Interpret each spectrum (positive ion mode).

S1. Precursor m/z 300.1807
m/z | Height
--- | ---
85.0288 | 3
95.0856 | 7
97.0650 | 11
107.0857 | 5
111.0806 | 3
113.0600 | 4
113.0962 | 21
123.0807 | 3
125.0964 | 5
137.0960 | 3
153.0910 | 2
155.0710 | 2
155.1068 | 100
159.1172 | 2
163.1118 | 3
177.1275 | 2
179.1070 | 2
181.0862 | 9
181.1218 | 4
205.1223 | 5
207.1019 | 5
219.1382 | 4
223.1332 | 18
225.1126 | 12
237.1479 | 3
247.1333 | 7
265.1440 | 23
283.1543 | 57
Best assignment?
Likely formula C15H22O5 ([M+NH4]+, ion C15H26NO5+). (p = 0.99). Elutes at 6.6 min.
Fragment ions: 95.0856: C7H11+; 97.0650: C6H9O+; 107.0857: C8H11+; 113.0600: C6H9O2+; 113.0962: C7H13O+; 125.0964: C8H13O+; 155.1068: C9H15O2+; 181.0862: C10H13O3+; 205.1223: C13H17O2+ (loss of C2H9NO3); 207.1019: C12H15O3+ (loss of C3H11NO2); 219.1382: C14H19O2+ (loss of CH7NO3); 223.1332: C13H19O3+ (loss of C2H7NO2); 225.1126: C12H17O4+ (loss of C3H9NO); 247.1333: C15H19O3+ (loss of 2 H2O + NH3); 265.1440: C15H21O4+ (loss of H2O + NH3); 283.1543: C15H23O5+ (loss of NH3)

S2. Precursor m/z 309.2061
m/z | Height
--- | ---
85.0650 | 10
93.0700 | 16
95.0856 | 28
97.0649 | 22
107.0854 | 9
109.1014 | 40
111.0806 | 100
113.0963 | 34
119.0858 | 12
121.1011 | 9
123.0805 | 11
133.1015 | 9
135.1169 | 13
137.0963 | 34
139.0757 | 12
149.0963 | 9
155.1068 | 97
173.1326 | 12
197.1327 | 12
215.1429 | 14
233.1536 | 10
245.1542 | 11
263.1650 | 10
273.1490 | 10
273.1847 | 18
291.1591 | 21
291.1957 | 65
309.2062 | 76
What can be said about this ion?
The ion is C18H29O4+. (p = 0.99). Elutes at 6.6 min.
Fragment ions: 85.0650: C5H9O+; 93.0700: C7H9+; 95.0856: C7H11+; 97.0649: C6H9O+; 107.0854: C8H11+; 109.1014: C8H13+; 111.0806: C7H11O+; 113.0963: C7H13O+; 119.0858: C9H11+; 121.1011: C9H13+; 123.0805: C8H11O+; 133.1015: C10H13+; 135.1169: C10H15+; 137.0963: C9H13O+; 139.0757: C8H11O2+; 149.0963: C10H13O+; 155.1068: C9H15O2+; 173.1326: C13H17+; 197.1327: C15H17+; 215.1429: C15H19O+ (loss of C3H10O3); 233.1536: C15H21O2+ (loss of C3H8O2); 245.1542: C16H21O2+ (loss of C2H8O2); 263.1650: C16H23O3+ (loss of C2H6O); 273.1847: C18H25O2+ (loss of 2 H2O); 291.1957: C18H27O3+ (loss of H2O); 309.2062: C18H29O4+ (precursor)

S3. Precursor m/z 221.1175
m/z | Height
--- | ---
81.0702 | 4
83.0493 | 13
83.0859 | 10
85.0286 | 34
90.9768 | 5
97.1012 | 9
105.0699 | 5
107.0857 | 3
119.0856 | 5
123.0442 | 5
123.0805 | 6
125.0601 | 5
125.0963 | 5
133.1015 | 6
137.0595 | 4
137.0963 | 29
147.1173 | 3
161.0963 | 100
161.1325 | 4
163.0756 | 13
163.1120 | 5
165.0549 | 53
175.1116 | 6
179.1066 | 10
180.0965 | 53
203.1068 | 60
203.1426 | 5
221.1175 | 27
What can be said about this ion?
The ion is C13H17O3+. (p = 1.00). Elutes at 6.6 min.
Fragment ions: 83.0493: C5H7O+; 83.0859: C6H11+; 85.0286: C4H5O2+; 97.1012: C7H13+; 105.0699: C8H9+; 119.0856: C9H11+; 123.0442: C7H7O2+ (loss of C6H10O); 123.0805: C8H11O+ (loss of C5H6O2); 125.0601: C7H9O2+ (loss of C6H8O); 125.0963: C8H13O+ (loss of C5H4O2); 133.1015: C10H13+ (loss of C3H4O3); 137.0963: C9H13O+ (loss of C4H4O2); 161.0963: C11H13O+ (loss of C2H4O2); 163.0756: C10H11O2+ (loss of C3H6O); 163.1120: C11H15O+ (loss of C2H2O2); 165.0549: C9H9O3+ (loss of C4H8); 175.1116: C12H15O+ (loss of CH2O2); 179.1066: C11H15O2+ (loss of C2H2O); 203.1068: C13H15O2+ (loss of H2O); 221.1175: C13H17O3+ (precursor)

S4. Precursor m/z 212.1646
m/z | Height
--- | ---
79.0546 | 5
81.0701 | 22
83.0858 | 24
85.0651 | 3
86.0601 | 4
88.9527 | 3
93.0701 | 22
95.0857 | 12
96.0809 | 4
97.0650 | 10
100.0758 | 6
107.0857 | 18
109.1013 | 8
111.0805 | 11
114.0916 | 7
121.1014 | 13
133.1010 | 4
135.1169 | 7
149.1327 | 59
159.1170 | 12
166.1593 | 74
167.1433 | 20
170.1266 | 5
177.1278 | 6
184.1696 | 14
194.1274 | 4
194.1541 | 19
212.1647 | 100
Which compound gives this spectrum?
The ion is C12H22NO2+. (p = 1.00). Elutes at 6.6 min.
Fragment ions: 79.0546: C6H7+; 81.0701: C6H9+; 83.0858: C6H11+; 85.0651: C5H9O+; 86.0601: C4H8NO+; 93.0701: C7H9+; 95.0857: C7H11+; 96.0809: C6H10N+; 97.0650: C6H9O+; 100.0758: C5H10NO+; 107.0857: C8H11+; 109.1013: C8H13+; 111.0805: C7H11O+; 114.0916: C6H12NO+ (loss of C6H10O); 121.1014: C9H13+ (loss of C3H9NO2); 133.1010: C10H13+ (loss of C2H9NO2); 135.1169: C10H15+ (loss of C2H7NO2); 149.1327: C11H17+ (loss of CH5NO2); 159.1170: C12H15+ (loss of 2 H2O + NH3); 166.1593: C11H20N+ (loss of CH2O2); 167.1433: C11H19O+ (loss of CH3NO); 177.1278: C12H17O+ (loss of H2O + NH3); 184.1696: C11H22NO+ (loss of CO); 194.1541: C12H20NO+ (loss of H2O); 212.1647: C12H22NO2+ (precursor)

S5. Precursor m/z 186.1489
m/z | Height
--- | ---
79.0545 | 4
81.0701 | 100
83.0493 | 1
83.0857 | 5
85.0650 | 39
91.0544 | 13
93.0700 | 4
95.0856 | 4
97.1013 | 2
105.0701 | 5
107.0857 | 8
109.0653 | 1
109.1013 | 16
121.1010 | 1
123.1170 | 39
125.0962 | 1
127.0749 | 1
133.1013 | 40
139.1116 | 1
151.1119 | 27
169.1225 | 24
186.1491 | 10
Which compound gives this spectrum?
The ion is C10H20NO2+. (p = 1.00). Elutes at 6.7 min.
Fragment ions: 81.0701: C6H9+; 83.0857: C6H11+; 85.0650: C5H9O+; 91.0544: C7H7+ (loss of C3H13NO2); 105.0701: C8H9+ (loss of C2H11NO2); 107.0857: C8H11+ (loss of C2H9NO2); 109.1013: C8H13+ (loss of C2H7NO2); 123.1170: C9H15+ (loss of CH5NO2); 133.1013: C10H13+ (loss of 2 H2O + NH3); 151.1119: C10H15O+ (loss of H2O + NH3); 169.1225: C10H17O2+ (loss of NH3); 186.1491: C10H20NO2+ (precursor)

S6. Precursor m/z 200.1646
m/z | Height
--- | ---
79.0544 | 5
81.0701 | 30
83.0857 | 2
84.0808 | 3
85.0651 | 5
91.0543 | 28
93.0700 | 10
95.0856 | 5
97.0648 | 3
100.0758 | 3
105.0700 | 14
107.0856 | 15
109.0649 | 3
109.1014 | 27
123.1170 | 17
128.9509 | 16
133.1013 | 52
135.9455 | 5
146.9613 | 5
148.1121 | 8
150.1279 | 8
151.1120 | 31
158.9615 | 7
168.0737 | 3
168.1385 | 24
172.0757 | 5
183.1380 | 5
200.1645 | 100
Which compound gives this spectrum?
The ion is C11H22NO2+. (p = 1.00). Elutes at 6.7 min.
Fragment ions: 79.0544: C6H7+; 81.0701: C6H9+; 83.0857: C6H11+; 84.0808: C5H10N+; 85.0651: C5H9O+; 91.0543: C7H7+; 93.0700: C7H9+; 95.0856: C7H11+; 97.0648: C6H9O+; 100.0758: C5H10NO+; 105.0700: C8H9+ (loss of C3H13NO2); 107.0856: C8H11+ (loss of C3H11NO2); 109.0649: C7H9O+ (loss of C4H13NO); 109.1014: C8H13+ (loss of C3H9NO2); 123.1170: C9H15+ (loss of C2H7NO2); 133.1013: C10H13+ (loss of CH9NO2); 148.1121: C10H14N+ (loss of CH8O2); 150.1279: C10H16N+ (loss of CH6O2); 151.1120: C10H15O+ (loss of CH7NO); 168.1385: C10H18NO+ (loss of CH4O); 183.1380: C11H19O2+ (loss of NH3); 200.1645: C11H22NO2+ (precursor)

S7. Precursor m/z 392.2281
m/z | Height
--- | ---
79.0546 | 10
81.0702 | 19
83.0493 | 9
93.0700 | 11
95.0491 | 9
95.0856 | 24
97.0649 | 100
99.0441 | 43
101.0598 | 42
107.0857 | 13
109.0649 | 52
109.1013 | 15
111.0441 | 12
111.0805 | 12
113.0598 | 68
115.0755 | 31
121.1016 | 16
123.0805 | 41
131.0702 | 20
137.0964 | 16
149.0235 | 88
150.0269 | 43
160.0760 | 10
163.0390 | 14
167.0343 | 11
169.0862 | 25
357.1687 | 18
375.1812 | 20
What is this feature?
Likely formula C18H30O8 ([M+NH4]+, ion C18H34NO8+). (p = 0.91). Elutes at 6.7 min.
Fragment ions: 79.0546: C6H7+; 81.0702: C6H9+; 83.0493: C5H7O+; 93.0700: C7H9+; 95.0491: C6H7O+; 95.0856: C7H11+; 97.0649: C6H9O+; 99.0441: C5H7O2+; 101.0598: C5H9O2+; 107.0857: C8H11+; 109.0649: C7H9O+; 109.1013: C8H13+; 111.0441: C6H7O2+; 111.0805: C7H11O+; 113.0598: C6H9O2+; 115.0755: C6H11O2+; 121.1016: C9H13+; 123.0805: C8H11O+; 131.0702: C6H11O3+; 137.0964: C9H13O+; 149.0235: C8H5O3+; 160.0760: C10H10NO+; 163.0390: C9H7O3+; 167.0343: C8H7O4+; 169.0862: C9H13O3+
Structure candidates for C18H30O8 [M+NH4]+, most likely first: CC(OCC1CO1)C(OCC1CO1)C(OCC1CO1)C(C)OCC1CO1, p=0.07; C(OCC(COCC1CO1)C(COCC1CO1)COCC1CO1)C1CO1, p=0.04; not listed, p=0.89

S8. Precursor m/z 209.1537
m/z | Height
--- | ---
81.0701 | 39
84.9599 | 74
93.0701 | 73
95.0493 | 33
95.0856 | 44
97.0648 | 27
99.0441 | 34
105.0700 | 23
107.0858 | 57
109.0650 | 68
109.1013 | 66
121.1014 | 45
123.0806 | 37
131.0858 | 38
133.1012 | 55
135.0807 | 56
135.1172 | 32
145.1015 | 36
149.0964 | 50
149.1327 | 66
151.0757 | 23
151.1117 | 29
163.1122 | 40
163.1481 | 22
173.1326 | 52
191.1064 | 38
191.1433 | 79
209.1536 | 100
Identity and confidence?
The ion is C13H21O2+. (p = 1.00). Elutes at 6.7 min.
Fragment ions: 81.0701: C6H9+; 93.0701: C7H9+; 95.0493: C6H7O+; 95.0856: C7H11+; 97.0648: C6H9O+; 99.0441: C5H7O2+; 105.0700: C8H9+; 107.0858: C8H11+; 109.0650: C7H9O+; 109.1013: C8H13+; 121.1014: C9H13+ (loss of C4H8O2); 123.0806: C8H11O+ (loss of C5H10O); 131.0858: C10H11+ (loss of C3H10O2); 133.1012: C10H13+ (loss of C3H8O2); 135.0807: C9H11O+ (loss of C4H10O); 135.1172: C10H15+ (loss of C3H6O2); 145.1015: C11H13+ (loss of C2H8O2); 149.0964: C10H13O+ (loss of C3H8O); 149.1327: C11H17+ (loss of C2H4O2); 151.0757: C9H11O2+ (loss of C4H10); 151.1117: C10H15O+ (loss of C3H6O); 163.1122: C11H15O+ (loss of C2H6O); 163.1481: C12H19+ (loss of CH2O2); 173.1326: C13H17+ (loss of 2 H2O); 191.1433: C13H19O+ (loss of H2O); 209.1536: C13H21O2+ (precursor)

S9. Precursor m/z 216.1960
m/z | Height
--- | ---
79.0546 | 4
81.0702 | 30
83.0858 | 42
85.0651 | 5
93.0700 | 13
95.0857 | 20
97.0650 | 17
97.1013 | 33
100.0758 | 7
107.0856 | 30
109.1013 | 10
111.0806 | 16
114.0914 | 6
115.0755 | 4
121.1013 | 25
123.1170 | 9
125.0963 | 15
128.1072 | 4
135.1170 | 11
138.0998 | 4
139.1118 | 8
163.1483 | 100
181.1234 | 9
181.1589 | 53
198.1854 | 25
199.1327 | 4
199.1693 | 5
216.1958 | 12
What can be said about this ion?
The ion is C12H26NO2+. (p = 1.00). Elutes at 6.7 min.
Fragment ions: 81.0702: C6H9+; 83.0858: C6H11+; 85.0651: C5H9O+; 93.0700: C7H9+; 95.0857: C7H11+; 97.0650: C6H9O+; 97.1013: C7H13+; 100.0758: C5H10NO+; 107.0856: C8H11+; 109.1013: C8H13+; 111.0806: C7H11O+; 114.0914: C6H12NO+; 115.0755: C6H11O2+; 121.1013: C9H13+ (loss of C3H13NO2); 123.1170: C9H15+ (loss of C3H11NO2); 128.1072: C7H14NO+ (loss of C5H12O); 135.1170: C10H15+ (loss of C2H11NO2); 139.1118: C9H15O+ (loss of C3H11NO); 163.1483: C12H19+ (loss of 2 H2O + NH3); 181.1589: C12H21O+ (loss of H2O + NH3); 198.1854: C12H24NO+ (loss of H2O); 199.1693: C12H23O2+ (loss of NH3); 216.1958: C12H26NO2+ (precursor)

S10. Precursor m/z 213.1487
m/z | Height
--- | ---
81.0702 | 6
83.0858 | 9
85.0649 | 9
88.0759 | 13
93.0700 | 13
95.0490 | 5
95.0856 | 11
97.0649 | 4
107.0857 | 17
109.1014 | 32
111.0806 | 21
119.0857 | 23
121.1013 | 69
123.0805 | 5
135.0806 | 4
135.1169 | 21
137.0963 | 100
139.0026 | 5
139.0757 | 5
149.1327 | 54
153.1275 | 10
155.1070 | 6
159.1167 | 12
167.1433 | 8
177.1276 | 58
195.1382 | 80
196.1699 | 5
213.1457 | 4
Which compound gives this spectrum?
Likely formula C12H20O3 ([M+H]+, ion C12H21O3+). (p = 0.94). Elutes at 6.7 min.
Fragment ions: 81.0702: C6H9+; 83.0858: C6H11+; 85.0649: C5H9O+; 93.0700: C7H9+; 95.0490: C6H7O+; 95.0856: C7H11+; 97.0649: C6H9O+; 107.0857: C8H11+; 109.1014: C8H13+; 111.0806: C7H11O+; 119.0857: C9H11+ (loss of C3H10O3); 121.1013: C9H13+ (loss of C3H8O3); 123.0805: C8H11O+ (loss of C4H10O2); 135.0806: C9H11O+ (loss of C3H10O2); 135.1169: C10H15+ (loss of C2H6O3); 137.0963: C9H13O+ (loss of C3H8O2); 139.0757: C8H11O2+ (loss of C4H10O); 149.1327: C11H17+ (loss of CH2O2 + H2O); 153.1275: C10H17O+ (loss of C2H4O2); 155.1070: C9H15O2+ (loss of C3H6O); 159.1167: C12H15+ (loss of 3 H2O); 167.1433: C11H19O+ (loss of CH2O2); 177.1276: C12H17O+ (loss of 2 H2O); 195.1382: C12H19O2+ (loss of H2O)

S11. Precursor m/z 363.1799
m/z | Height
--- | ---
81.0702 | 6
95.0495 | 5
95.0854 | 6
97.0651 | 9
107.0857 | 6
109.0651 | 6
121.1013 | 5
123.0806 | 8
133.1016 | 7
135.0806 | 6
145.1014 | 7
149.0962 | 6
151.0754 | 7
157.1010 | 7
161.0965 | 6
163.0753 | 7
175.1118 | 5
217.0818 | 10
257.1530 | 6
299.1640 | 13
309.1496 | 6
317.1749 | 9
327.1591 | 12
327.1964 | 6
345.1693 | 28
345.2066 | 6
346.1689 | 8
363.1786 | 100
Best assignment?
Likely formula C20H26O6 ([M+H]+, ion C20H27O6+). (p = 0.84). Elutes at 6.8 min.
Fragment ions: 81.0702: C6H9+; 95.0495: C6H7O+; 95.0854: C7H11+; 97.0651: C6H9O+; 107.0857: C8H11+; 109.0651: C7H9O+; 121.1013: C9H13+; 123.0806: C8H11O+; 133.1016: C10H13+; 135.0806: C9H11O+; 145.1014: C11H13+; 149.0962: C10H13O+; 151.0754: C9H11O2+; 157.1010: C12H13+; 161.0965: C11H13O+; 163.0753: C10H11O2+; 175.1118: C12H15O+; 257.1530: C17H21O2+; 299.1640: C19H23O3+ (loss of CH2O2 + H2O); 309.1496: C20H21O3+ (loss of 3 H2O); 317.1749: C19H25O4+ (loss of CH2O2); 327.1591: C20H23O4+ (loss of 2 H2O); 345.1693: C20H25O5+ (loss of H2O); 363.1786: C20H27O6+ (precursor)

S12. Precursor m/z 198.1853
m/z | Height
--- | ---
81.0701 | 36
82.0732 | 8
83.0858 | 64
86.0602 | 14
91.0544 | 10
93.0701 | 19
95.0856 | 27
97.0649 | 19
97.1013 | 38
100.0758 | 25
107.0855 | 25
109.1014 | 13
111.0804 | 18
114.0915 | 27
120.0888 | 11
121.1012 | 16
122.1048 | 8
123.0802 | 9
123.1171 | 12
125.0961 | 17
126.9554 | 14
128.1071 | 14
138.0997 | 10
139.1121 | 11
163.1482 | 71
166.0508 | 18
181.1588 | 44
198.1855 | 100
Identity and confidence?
The ion is C12H24NO+. (p = 1.00). Elutes at 6.8 min.
Fragment ions: 81.0701: C6H9+; 83.0858: C6H11+; 86.0602: C4H8NO+; 91.0544: C7H7+; 93.0701: C7H9+; 95.0856: C7H11+; 97.0649: C6H9O+; 97.1013: C7H13+; 100.0758: C5H10NO+ (loss of C7H14); 107.0855: C8H11+ (loss of C4H13NO); 109.1014: C8H13+ (loss of C4H11NO); 111.0804: C7H11O+ (loss of C5H13N); 114.0915: C6H12NO+ (loss of C6H12); 121.1012: C9H13+ (loss of C3H11NO); 123.1171: C9H15+ (loss of C3H9NO); 125.0961: C8H13O+ (loss of C4H11N); 128.1071: C7H14NO+ (loss of C5H10); 139.1121: C9H15O+ (loss of C3H9N); 163.1482: C12H19+ (loss of H2O + NH3); 181.1588: C12H21O+ (loss of NH3); 198.1855: C12H24NO+ (precursor)

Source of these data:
Source given for the study: environmental samples
Acquired on: Q Exactive
Material: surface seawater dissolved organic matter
Setting: pier surface seawater
Extract: solid phase extraction (PPL)
Study: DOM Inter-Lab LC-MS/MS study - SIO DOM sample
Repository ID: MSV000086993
